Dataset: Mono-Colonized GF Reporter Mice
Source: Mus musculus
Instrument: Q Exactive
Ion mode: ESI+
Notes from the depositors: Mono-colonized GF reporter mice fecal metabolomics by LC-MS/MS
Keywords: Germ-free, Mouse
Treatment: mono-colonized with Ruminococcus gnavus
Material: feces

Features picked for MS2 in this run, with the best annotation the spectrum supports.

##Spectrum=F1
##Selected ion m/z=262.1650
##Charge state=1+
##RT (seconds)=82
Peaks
<70.0654, 100>
<169.0863, 11> "C9H13O3+ (C3H11NO2 lost)"
<185.0815, 9> "C9H13O4+ (C3H11NO lost)"
<197.1291, 9>
<97.0650, 8> "C6H9O+"
<109.0651, 8> "C7H9O+"
<164.9304, 7>
<203.0818, 7>
<101.0599, 7> "C5H9O2+"
<123.0809, 6>
Interpretation: Composition C12H24NO5+; not identified further. Estimated probability 0.97.

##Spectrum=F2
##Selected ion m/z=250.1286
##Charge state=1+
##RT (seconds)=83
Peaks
<169.0862, 100> "C9H13O3+ (CH7NO3 lost)"
<109.0649, 51> "C7H9O+"
<215.0916, 21> "C10H15O5+ (H2O + NH3 lost)"
<187.0968, 18> "C9H15O4+ (CH5NO2 lost)"
<123.0806, 15>
<127.0757, 14> "C7H11O2+"
<151.0755, 13> "C9H11O2+ (CH9NO4 lost)"
<104.0530, 11>
<56.0500, 10>
<216.0956, 9>
Interpretation: Likely formula C10H16O6 ([M+NH4]+, ion C10H20NO6+). Estimated probability 0.97.

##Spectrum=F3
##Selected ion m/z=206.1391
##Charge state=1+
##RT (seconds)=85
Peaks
<127.0757, 100> "C7H11O2+ (C2H9NO2 lost)"
<145.0863, 64> "C7H13O3+ (C2H7NO lost)"
<99.0806, 42> "C6H11O+"
<109.0649, 27> "C7H9O+ (C2H11NO3 lost)"
<184.9697, 13>
<128.0789, 10>
<111.0442, 10> "C6H7O2+ (C3H13NO2 lost)"
<153.0914, 9> "C9H13O2+ (2 H2O + NH3 lost)"
<117.0909, 9> "C6H13O2+ (C3H7NO2 lost)"
<125.0962, 9> "C8H13O+ (CH7NO3 lost)"
Interpretation: Likely formula C9H16O4 ([M+NH4]+, ion C9H20NO4+). Estimated probability 0.95.
